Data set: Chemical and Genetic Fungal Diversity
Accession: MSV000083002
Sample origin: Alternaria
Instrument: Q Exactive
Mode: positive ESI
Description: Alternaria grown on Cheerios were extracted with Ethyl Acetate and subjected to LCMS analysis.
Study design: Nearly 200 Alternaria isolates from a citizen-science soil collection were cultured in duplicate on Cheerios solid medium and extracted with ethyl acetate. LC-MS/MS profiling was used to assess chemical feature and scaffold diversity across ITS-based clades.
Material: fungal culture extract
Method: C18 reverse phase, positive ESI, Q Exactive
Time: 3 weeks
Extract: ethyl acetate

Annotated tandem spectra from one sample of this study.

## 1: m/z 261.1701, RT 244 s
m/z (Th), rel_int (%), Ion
81.0699, 6, C6H9+ loss of C7H16O5
95.0855, 6, C7H11+ loss of C6H14O5
105.0699, 12, C8H9+ loss of C5H16O5
107.0856, 6, C8H11+ loss of C5H14O5
119.0857, 6, C9H11+ loss of C4H14O5
120.0809, 7, 
133.1012, 8, 
147.1169, 51, 
151.1120, 10, C10H15O+ loss of C3H10O4
165.1275, 20, C11H17O+ loss of C2H8O4
175.1118, 42, C12H15O+ loss of CH10O4
177.0911, 13, C11H13O2+ loss of C2H12O3
183.1380, 11, C11H19O2+ loss of C2H6O3
193.1225, 100, C12H17O2+ loss of CH8O3
194.1259, 8, 
205.0858, 12, 
225.1484, 27, C13H21O3+ loss of 2 H2O
243.0844, 6, 
ID: C13H25O5+; most likely C13H24O5 as [M+H]+. No structure assigned. Confidence 0.94.
Candidates for C13H24O5 [M+H]+, with the chance of each: COC(=O)CCCCCCCCC(O)CC(=O)O (in silico), p=8%; 3-methoxydodecanedioic acid, COC(CCCCCCCCC(=O)O)CC(=O)O, p=4%; other, p=88%

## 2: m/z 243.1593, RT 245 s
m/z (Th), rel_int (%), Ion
69.0700, 10, C5H9+ loss of C8H14O4
81.0700, 11, C6H9+ loss of C7H14O4
95.0856, 10, C7H11+ loss of C6H12O4
107.0856, 8, C8H11+ loss of C5H12O4
109.1013, 8, C8H13+ loss of C5H10O4
119.0856, 8, C9H11+ loss of C4H12O4
123.1170, 9, 
133.1013, 9, 
137.1326, 14, C10H17+ loss of C3H6O4
147.1169, 51, 
151.1118, 15, C10H15O+ loss of C3H8O3
165.1275, 30, C11H17O+ loss of C2H6O3
175.1119, 39, C12H15O+ loss of CH8O3
183.1380, 14, C11H19O2+ loss of C2H4O2
193.1225, 100, C12H17O2+ loss of CH6O2
194.1258, 8, 
207.1382, 9, C13H19O2+ loss of 2 H2O
225.1482, 29, C13H21O3+ loss of H2O
ID: The ion is C13H23O4+. Confidence 1.00.

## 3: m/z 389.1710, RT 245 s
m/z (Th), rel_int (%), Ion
84.0444, 4, C4H6NO+
95.0492, 13, C6H7O+
95.0856, 4, C7H11+
104.0707, 5, C4H10NO2+
170.0601, 100, C11H8NO+
171.0637, 8, 
184.0759, 12, C12H10NO+
202.0864, 8, C12H12NO2+ loss of C8H13NO4
212.1071, 37, C14H14NO+ loss of C6H11NO5
229.0976, 7, C13H13N2O2+ loss of C7H12O4
255.1130, 54, C15H15N2O2+ loss of C5H10O4
256.1163, 6, 
259.1444, 24, C15H19N2O2+ loss of C5H6O4
273.1234, 4, C15H17N2O3+ loss of C5H8O3
287.1393, 20, C16H19N2O3+ loss of C4H6O3
339.1340, 10, C19H19N2O4+ loss of CH6O2
343.1650, 16, C19H23N2O4+ loss of CH2O2
371.1605, 16, C20H23N2O5+ loss of H2O
ID: C20H25N2O6+; most likely C20H24N2O6 as [M+H]+. No structure assigned. Confidence 0.96.

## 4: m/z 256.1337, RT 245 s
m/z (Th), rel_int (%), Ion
69.0700, 2, 
91.0543, 19, C7H7+ loss of C9H11NO2
105.0700, 2, 
111.0805, 2, 
120.0808, 100, C8H10N+ loss of C8H8O2
121.0842, 4, 
167.0703, 3, 
181.1588, 2, 
238.1230, 15, C16H16NO+ loss of H2O
238.1785, 2, 
ID: C16H18NO2+; most likely C16H17NO2 as [M+H]+. No structure assigned. Class: Benzene and substituted derivatives. Confidence 0.99.

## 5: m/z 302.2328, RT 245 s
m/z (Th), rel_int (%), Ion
69.0700, 22, C5H9+
83.0856, 10, C6H11+
86.0601, 78, C4H8NO+
87.0441, 8, C4H7O2+
95.0856, 13, C7H11+
97.1013, 12, C7H13+
104.0707, 60, C4H10NO2+ loss of C12H22O2
107.0856, 14, C8H11+ loss of C8H21NO4
109.1012, 10, C8H13+ loss of C8H19NO4
111.0805, 20, C7H11O+ loss of C9H21NO3
121.1012, 16, 
123.1169, 7, 
151.1483, 11, C11H19+ loss of C5H13NO4
152.1516, 18, 
163.1482, 26, C12H19+ loss of C4H13NO4
181.1588, 21, C12H21O+ loss of C4H11NO3
284.2221, 100, C16H30NO3+ loss of H2O
285.2255, 10, 
ID: C16H32NO4+; most likely C16H31NO4 as [M+H]+. No structure assigned. Class: Carboxylic acids and derivatives. Confidence 0.97.

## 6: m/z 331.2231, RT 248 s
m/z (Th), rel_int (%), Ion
57.0702, 8, C4H9+
83.0856, 15, C6H11+
84.0444, 7, C4H6NO+
85.0648, 7, C5H9O+
100.1122, 19, C6H14N+
111.0554, 10, C5H7N2O+
118.1227, 8, C6H16NO+
130.0501, 9, C5H8NO3+
163.0727, 16, 
169.1336, 18, C9H17N2O+ loss of C7H14O4
177.0885, 9, 
211.1443, 99, C11H19N2O2+ loss of C5H12O3
212.1474, 7, 
229.1548, 100, C11H21N2O3+ loss of C5H10O2
230.1580, 6, 
249.1850, 6, 
313.2124, 58, C16H29N2O4+ loss of H2O
314.2142, 6, 
ID: Level 4: C16H31N2O5+.

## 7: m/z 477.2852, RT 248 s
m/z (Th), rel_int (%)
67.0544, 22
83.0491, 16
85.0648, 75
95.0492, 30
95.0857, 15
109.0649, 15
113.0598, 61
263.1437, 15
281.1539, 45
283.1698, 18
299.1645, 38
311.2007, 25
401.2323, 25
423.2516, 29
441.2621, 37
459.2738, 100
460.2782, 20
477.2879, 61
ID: Unknown.

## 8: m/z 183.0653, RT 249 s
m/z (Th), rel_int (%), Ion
81.0699, 11, C6H9+ loss of C3H2O4
83.0128, 28, C4H3O2+ loss of C5H8O2
91.0542, 9, C7H7+ loss of C2H4O4
93.0699, 11, C7H9+ loss of C2H2O4
95.0855, 11, C7H11+ loss of C2O4
99.0441, 13, C5H7O2+ loss of C4H4O2
109.0648, 47, C7H9O+ loss of C2H2O3
121.0648, 28, C8H9O+ loss of CH2O3
123.0441, 23, C7H7O2+ loss of C2H4O2
125.0961, 15, 
127.0390, 9, C6H7O3+ loss of C3H4O
137.0598, 100, C8H9O2+ loss of CH2O2
137.1325, 18, 
139.0754, 39, C8H11O2+ loss of CO2
147.0440, 9, C9H7O2+ loss of 2 H2O
165.0546, 95, C9H9O3+ loss of H2O
165.1273, 14, 
183.0653, 81, precursor
ID: The ion is C9H11O4+. Confidence 1.00.

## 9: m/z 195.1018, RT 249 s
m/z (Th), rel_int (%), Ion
55.0546, 6, C4H7+ loss of C7H8O3
69.0700, 11, C5H9+ loss of C6H6O3
83.0128, 10, C4H3O2+ loss of C7H12O
83.0855, 16, C6H11+ loss of C5H4O3
93.0699, 14, C7H9+ loss of C4H6O3
97.0649, 6, C6H9O+ loss of C5H6O2
111.0441, 12, C6H7O2+ loss of C5H8O
111.0805, 14, C7H11O+ loss of C4H4O2
121.1013, 11, 
125.0234, 30, C6H5O3+ loss of C5H10
139.0754, 11, C8H11O2+ loss of C3H4O
140.0468, 19, C7H8O3+•
141.0549, 11, C7H9O3+ loss of C4H6
153.0910, 7, C9H13O2+ loss of C2H2O
157.0860, 33, C8H13O3+ loss of C3H2
177.1272, 6, 
178.0863, 10, 
195.1016, 100, precursor
ID: The ion is C11H15O3+. Confidence 0.99.

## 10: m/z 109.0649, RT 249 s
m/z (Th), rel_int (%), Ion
53.0390, 12, C4H5+ loss of C3H4O
55.0546, 5, C4H7+ loss of C3H2O
65.0388, 4, C5H5+ loss of C2H4O
67.0544, 79, C5H7+ loss of C2H2O
77.9989, 4, 
79.0543, 23, C6H7+ loss of CH2O
80.0496, 4, 
81.0336, 6, C5H5O+ loss of C2H4
81.0700, 60, C6H9+ loss of CO
82.0652, 3, 
86.0064, 3, 
87.0041, 42, 
91.0542, 13, C7H7+ loss of H2O
92.0495, 3, 
94.0415, 3, 
96.0094, 6, 
107.0857, 3, 
109.0649, 100, precursor
ID: The ion is C7H9O+. Confidence 1.00. May be an in-source fragment of 8.

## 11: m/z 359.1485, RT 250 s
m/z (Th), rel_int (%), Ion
151.0755, 22, C9H11O2+
177.0886, 8, 
229.0858, 10, C14H13O3+ loss of C6H10O3
241.0859, 7, C15H13O3+ loss of C5H10O3
253.1225, 12, C17H17O2+ loss of C3H6O4
255.1382, 7, C17H19O2+ loss of C3H4O4
257.0811, 21, C15H13O4+ loss of C5H10O2
268.1096, 24, C17H16O3+•
270.1254, 7, 
271.1330, 36, C17H19O3+ loss of C3H4O3
281.1174, 24, C18H17O3+ loss of C2H6O3
283.1330, 42, C18H19O3+ loss of C2H4O3
285.0759, 100, C16H13O5+ loss of C4H10O
286.0793, 10, 
299.1277, 10, C18H19O4+ loss of C2H4O2
309.1120, 11, C19H17O4+ loss of CH6O2
327.1227, 30, C19H19O5+ loss of CH4O
359.1487, 21, precursor
ID: C20H23O6+; most likely C20H22O6 as [M+H]+. No structure assigned. Confidence 0.85.

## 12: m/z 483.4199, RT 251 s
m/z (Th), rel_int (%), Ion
81.0700, 76, C6H9+
93.0700, 47, C7H9+
95.0856, 100, C7H11+
107.0856, 61, C8H11+
109.1013, 98, C8H13+
119.0856, 41, C9H11+
121.1013, 95, 
123.1169, 45, 
127.1118, 38, C8H15O+
133.1013, 46, 
135.1169, 78, 
147.1169, 43, 
149.1326, 65, C11H17+
153.1275, 34, C10H17O+
161.1326, 42, C12H17+
163.1482, 43, C12H19+
175.1483, 38, C13H19+
189.1639, 40, C14H21+
ID: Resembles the [M+H-2H2O]+ spectrum of Protopanaxadiol (CC(C)=CCCC(C)(O)C1CCC2(C)C1C(O)CC1C3(C)CCC(O)C(C)(C)C3CCC12C, m/z 425.3778); the precursor differs by +C3H6O. That gives C33H55O2+. The formula is firmer than the structure.

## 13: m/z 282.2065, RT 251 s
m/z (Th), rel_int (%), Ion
69.0336, 30, C4H5O+
81.0700, 16, C6H9+
86.0601, 36, C4H8NO+ loss of C12H20O2
95.0856, 65, C7H11+ loss of C9H17NO3
107.0856, 13, C8H11+ loss of C8H17NO3
109.1013, 48, C8H13+ loss of C8H15NO3
112.0757, 15, C6H10NO+ loss of C10H18O2
121.1012, 19, 
123.0805, 14, C8H11O+ loss of C8H17NO2
137.0962, 16, C9H13O+ loss of C7H15NO2
137.1326, 22, C10H17+ loss of C6H11NO3
151.1482, 68, C11H19+ loss of C5H9NO3
161.1325, 16, C12H17+ loss of C4H11NO3
177.0885, 22, 
179.1431, 100, C12H19O+ loss of C4H9NO2
198.1126, 48, C10H16NO3+ loss of C6H12
255.1705, 22, 
282.2061, 32, precursor
ID: The ion is C16H28NO3+. Confidence 0.99.

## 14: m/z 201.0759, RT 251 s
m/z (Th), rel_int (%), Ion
83.0127, 5, C4H3O2+ loss of C5H10O3
95.0856, 5, C7H11+ loss of C2H2O5
109.0649, 9, C7H9O+ loss of C2H4O4
109.1013, 7, 
113.0598, 17, C6H9O2+ loss of C3H4O3
121.0649, 8, C8H9O+ loss of CH4O4
123.0442, 5, C7H7O2+ loss of C2H6O3
125.0962, 10, 
137.0599, 31, C8H9O2+ loss of CH2O2 + H2O
137.1326, 6, 
139.0755, 31, C8H11O2+ loss of CH2O3
149.0710, 5, 
165.0547, 62, C9H9O3+ loss of 2 H2O
165.0911, 9, 
165.1275, 12, 
183.0654, 60, C9H11O4+ loss of H2O
183.1380, 16, 
201.0759, 100, precursor
ID: The ion is C9H13O5+. Confidence 1.00.

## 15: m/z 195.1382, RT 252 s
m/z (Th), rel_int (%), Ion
69.0700, 40, C5H9+ loss of C7H10O2
81.0699, 49, C6H9+ loss of C6H10O2
83.0856, 36, C6H11+ loss of C6H8O2
93.0699, 78, C7H9+ loss of C5H10O2
95.0856, 48, C7H11+ loss of C5H8O2
105.0700, 37, C8H9+ loss of C4H10O2
107.0856, 56, C8H11+ loss of C4H8O2
109.0648, 36, C7H9O+ loss of C5H10O
121.0649, 69, C8H9O+ loss of C4H10O
121.1012, 45, 
125.0234, 53, 
135.1169, 100, 
149.1326, 41, C11H17+ loss of CH2O2
157.0860, 61, 
159.1169, 59, C12H15+ loss of 2 H2O
177.1274, 37, C12H17O+ loss of H2O
178.0862, 66, 
195.1376, 58, precursor
ID: The ion is C12H19O2+. Confidence 1.00.

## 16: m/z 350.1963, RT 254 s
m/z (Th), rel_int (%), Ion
67.0536, 4, C5H7+
72.0801, 19, C4H10N+
95.0492, 19, C6H7O+
95.0856, 3, 
164.0704, 2, 
187.1121, 2, 
215.1069, 4, C14H15O2+ loss of C5H13NO3
218.1177, 9, C13H16NO2+ loss of C6H12O3
231.1245, 3, 
258.1852, 3, 
264.1229, 4, 
286.1803, 29, C18H24NO2+ loss of CH2O2 + H2O
287.1846, 3, 
304.1913, 6, C18H26NO3+ loss of CH2O2
309.1238, 4, 
332.1858, 100, C19H26NO4+ loss of H2O
333.1884, 12, 
350.1989, 11, precursor
ID: C19H28NO5+; most likely C19H27NO5 as [M+H]+. No structure assigned. Confidence 0.94.

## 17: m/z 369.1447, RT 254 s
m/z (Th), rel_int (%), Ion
140.0707, 4, C7H10NO2+
144.0807, 4, C10H10N+
170.0601, 38, C11H8NO+ loss of C9H13NO4
171.0636, 3, 
182.0813, 58, C9H12NO3+ loss of C11H9NO2
183.0848, 4, 
186.1279, 3, C13H16N+ loss of C7H5NO5
188.0707, 3, C11H10NO2+ loss of C9H11NO3
201.1148, 7, C13H15NO+•
202.1226, 8, C13H16NO+ loss of C7H5NO4
212.1070, 5, C14H14NO+ loss of C6H7NO4
240.1021, 3, C15H14NO2+ loss of C5H7NO3
309.1234, 6, C18H17N2O3+ loss of C2H4O2
323.1385, 9, C19H19N2O3+ loss of CH2O2
341.1494, 29, C19H21N2O4+ loss of CO
342.1524, 4, 
351.1341, 10, C20H19N2O4+ loss of H2O
369.1444, 100, precursor
ID: C20H21N2O5+; most likely C20H20N2O5 as [M+H]+. No structure assigned. Confidence 0.96.

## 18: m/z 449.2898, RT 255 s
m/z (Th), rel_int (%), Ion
71.0492, 13, C4H7O+
95.0492, 13, C6H7O+
99.0441, 100, C5H7O2+
109.0649, 24, C7H9O+
171.1169, 13, C13H15+
255.1744, 9, C18H23O+ loss of C8H18O5
257.1074, 10, 
267.1747, 14, 
285.1850, 64, C19H25O2+ loss of C7H16O4
286.1886, 9, 
301.1789, 8, C19H25O3+ loss of C7H16O3
303.1955, 71, C19H27O3+ loss of C7H14O3
304.1986, 9, 
315.2320, 13, C21H31O2+ loss of C5H10O4
395.2576, 10, C26H35O3+ loss of 3 H2O
413.2673, 11, C26H37O4+ loss of 2 H2O
431.2784, 9, C26H39O5+ loss of H2O
449.2906, 8, precursor
ID: The ion is C26H41O6+. Class: Steroids and steroid derivatives. Confidence 0.98.

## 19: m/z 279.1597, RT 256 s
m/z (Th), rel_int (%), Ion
67.0544, 14, C5H7+
69.0700, 14, C5H9+
81.0700, 33, C6H9+ loss of C10H14O4
95.0856, 26, C7H11+ loss of C9H12O4
105.0700, 15, C8H9+ loss of C8H14O4
109.1013, 13, C8H13+ loss of C8H10O4
119.0857, 11, C9H11+ loss of C7H12O4
149.0235, 23, C8H5O3+ loss of C8H18O
159.1169, 13, C12H15+ loss of C4H8O4
173.1327, 20, C13H17+ loss of C3H6O4
201.1275, 13, C14H17O+ loss of C2H6O3
215.1432, 27, C15H19O+ loss of CH2O2 + H2O
219.1022, 12, C13H15O3+ loss of C3H8O
233.1539, 15, C15H21O2+ loss of CH2O2
243.1382, 27, C16H19O2+ loss of 2 H2O
247.0970, 12, 
261.1484, 31, C16H21O3+ loss of H2O
279.1588, 100, precursor
ID: The ion is C16H23O4+. Confidence 1.00.

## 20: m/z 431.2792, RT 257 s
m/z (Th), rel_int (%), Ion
71.0492, 14, C4H7O+
99.0441, 100, C5H7O2+
109.0649, 12, C7H9O+
143.0857, 7, C11H11+
171.1169, 14, C13H15+
214.1076, 8, 
247.1695, 9, C16H23O2+ loss of C10H16O3
255.1745, 10, C18H23O+ loss of C8H16O4
267.1743, 12, C19H23O+ loss of C7H16O4
285.1850, 54, C19H25O2+ loss of C7H14O3
286.1886, 8, 
301.1802, 8, C19H25O3+ loss of C7H14O2
303.1956, 76, C19H27O3+ loss of C7H12O2
304.1988, 9, 
315.2319, 13, C21H31O2+ loss of C5H8O3
395.2574, 8, C26H35O3+ loss of 2 H2O
413.2664, 9, 
431.2801, 12, precursor
ID: Tentative composition C26H39O5+. Confidence 0.76.

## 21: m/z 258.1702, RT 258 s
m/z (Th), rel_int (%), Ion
69.0700, 4, 
81.0700, 3, 
95.0855, 5, C7H11+ loss of C6H13NO4
97.0649, 3, 
102.0551, 5, C4H8NO2+ loss of C9H16O2
105.0336, 14, C7H5O+ loss of C6H19NO3
109.1013, 23, C8H13+ loss of C5H11NO4
121.1013, 2, 
127.1118, 100, C8H15O+ loss of C5H9NO3
128.1152, 5, 
136.0394, 31, C7H6NO2+ loss of C6H18O2
139.1118, 43, C9H15O+ loss of C4H9NO3
175.1482, 6, 
183.1381, 5, C11H19O2+ loss of C2H5NO2
184.0758, 3, 
193.1588, 4, 
197.0471, 2, 
258.1701, 25, precursor
ID: The ion is C13H24NO4+. Confidence 0.95.

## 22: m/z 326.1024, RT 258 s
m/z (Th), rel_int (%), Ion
69.0689, 2, 
81.0689, 3, 
86.0590, 2, 
86.0953, 3, 
91.0541, 2, 
95.0856, 4, 
107.0855, 3, 
109.1013, 2, 
117.0699, 5, C9H9+
121.1012, 2, 
131.0493, 2, 
145.0649, 7, C10H9O+ loss of C8H7NO4
150.0914, 12, 
163.0731, 4, 
173.0598, 100, C11H9O2+ loss of C7H7NO3
174.0631, 6, 
263.1984, 2, 
308.2263, 3, 
ID: The ion is C18H16NO5+. Confidence 1.00.

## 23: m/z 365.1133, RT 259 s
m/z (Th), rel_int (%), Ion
69.0700, 2, 
95.0492, 4, 
235.0864, 5, C15H11N2O+ loss of C5H6O4
260.0707, 8, C17H10NO2+ loss of C3H7NO3
263.0818, 3, 
305.0922, 24, C18H13N2O3+ loss of C2H4O2
306.0956, 3, 
319.1076, 7, C19H15N2O3+ loss of CH2O2
347.1026, 100, C20H15N2O4+ loss of H2O
348.1071, 15, 
ID: C20H17N2O5+; most likely C20H16N2O5 as [M+H]+. No structure assigned. Confidence 0.94.

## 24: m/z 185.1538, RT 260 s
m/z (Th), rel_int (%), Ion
55.0546, 20, C4H7+ loss of C7H14O2
57.0702, 16, C4H9+ loss of C7H12O2
69.0700, 33, C5H9+ loss of C6H12O2
81.0699, 9, C6H9+ loss of C5H12O2
83.0855, 100, C6H11+ loss of C5H10O2
95.0855, 10, C7H11+ loss of C4H10O2
97.1012, 33, C7H13+ loss of C4H8O2
107.0855, 7, C8H11+ loss of C3H10O2
109.1012, 12, C8H13+ loss of C3H8O2
111.0805, 11, C7H11O+ loss of C4H10O
121.1012, 9, 
123.1168, 5, 
125.0961, 11, C8H13O+ loss of C3H8O
139.0754, 5, 
139.1482, 10, C10H19+ loss of CH2O2
149.1325, 16, C11H17+ loss of 2 H2O
167.1067, 5, 
167.1431, 33, C11H19O+ loss of H2O
ID: C11H21O2+; most likely C11H20O2 as [M+H]+. No structure assigned. Confidence 0.82.

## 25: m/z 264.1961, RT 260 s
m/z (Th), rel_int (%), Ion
57.0702, 6, C4H9+
67.0544, 8, C5H7+ loss of C11H19NO2
71.0492, 8, C4H7O+ loss of C12H19NO
81.0699, 8, C6H9+ loss of C10H17NO2
95.0856, 9, C7H11+ loss of C9H15NO2
97.1012, 7, C7H13+ loss of C9H13NO2
105.0699, 79, C8H9+ loss of C8H17NO2
107.0855, 8, C8H11+ loss of C8H15NO2
109.1013, 8, C8H13+ loss of C8H13NO2
122.0965, 59, C8H12N+ loss of C8H14O2
139.0391, 18, 
148.0757, 33, C9H10NO+ loss of C7H16O
203.1068, 18, 
246.1853, 100, C16H24NO+ loss of H2O
247.0964, 8, 
247.1689, 12, C16H23O2+ loss of NH3
247.1892, 8, 
264.1960, 24, precursor
ID: The ion is C16H26NO2+. Class: Fatty Acyls. Confidence 1.00.

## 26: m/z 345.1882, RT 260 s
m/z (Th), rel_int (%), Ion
163.0726, 54, C6H7N6+ loss of C7H18O5
177.0883, 100, C7H9N6+ loss of C6H16O5
178.0924, 4, 
207.0989, 65, 
208.1022, 3, 
239.1251, 10, C9H15N6O2+ loss of C4H10O3
253.1409, 4, 
269.1357, 6, C10H17N6O3+ loss of C3H8O2
283.1514, 3, 
ID: The ion is C13H25N6O5+. This ion alone may not settle the call. Confidence 0.91.

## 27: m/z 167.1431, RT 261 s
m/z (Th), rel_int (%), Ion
55.0546, 30, C4H7+ loss of C7H12O
69.0700, 42, C5H9+ loss of C6H10O
81.0700, 14, C6H9+ loss of C5H10O
83.0855, 100, C6H11+ loss of C5H8O
84.9597, 38, 
93.0699, 18, C7H9+ loss of C4H10O
95.0856, 26, C7H11+ loss of C4H8O
97.1012, 26, C7H13+ loss of C4H6O
102.9703, 11, 
107.0856, 40, C8H11+ loss of C3H8O
109.1012, 33, C8H13+ loss of C3H6O
111.0805, 28, C7H11O+ loss of C4H8
121.1012, 24, 
125.0962, 13, C8H13O+ loss of C3H6
139.1118, 12, C9H15O+ loss of C2H4
149.0963, 10, 
149.1325, 28, C11H17+ loss of H2O
167.1430, 73, precursor
ID: The ion is C11H19O+. Confidence 1.00. May be an in-source fragment of 24.

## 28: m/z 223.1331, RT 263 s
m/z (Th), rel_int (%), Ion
69.0700, 100, C5H9+ loss of C8H10O3
81.0699, 27, C6H9+ loss of C7H10O3
93.0699, 9, C7H9+ loss of C6H10O3
95.0856, 8, C7H11+ loss of C6H8O3
97.0648, 19, C6H9O+ loss of C7H10O2
107.0492, 10, C7H7O+ loss of C6H12O2
107.0856, 8, C8H11+ loss of C5H8O3
109.0649, 9, C7H9O+ loss of C6H10O2
119.0856, 11, C9H11+ loss of C4H8O3
121.0648, 12, C8H9O+ loss of C5H10O2
145.1012, 9, C11H13+ loss of C2H6O3
153.0546, 11, C8H9O3+ loss of C5H10
163.1117, 89, C11H15O+ loss of C2H4O2
177.1272, 10, C12H17O+ loss of CH2O2
181.0860, 9, C10H13O3+ loss of C3H6
183.1016, 8, C10H15O3+ loss of C3H4
205.1222, 8, C13H17O2+ loss of H2O
223.1309, 17, precursor
ID: The ion is C13H19O3+. Confidence 1.00.

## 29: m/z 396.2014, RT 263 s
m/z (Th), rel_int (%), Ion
69.0700, 35, C5H9+
72.0808, 100, C4H10N+
95.0855, 55, C7H11+
97.0649, 15, C6H9O+
113.0961, 89, C7H13O+
118.0863, 16, C5H12NO2+
127.0390, 30, C6H7O3+
205.0857, 15, C12H13O3+ loss of C8H17NO4
207.1171, 14, C16H15+ loss of C4H15NO7
209.1326, 17, C16H17+ loss of C4H13NO7
225.0755, 22, C11H13O5+ loss of C9H17NO2
233.1352, 16, 
251.1281, 15, C14H19O4+ loss of C6H11NO3
253.1588, 61, C18H21O+ loss of C2H9NO6
261.1120, 19, C15H17O4+ loss of C5H13NO3
279.1226, 23, C15H19O5+ loss of C5H11NO2
332.1855, 43, C19H26NO4+ loss of CH2O2 + H2O
350.1964, 21, C19H28NO5+ loss of CH2O2
ID: The ion is C20H30NO7+. Confidence 0.99.
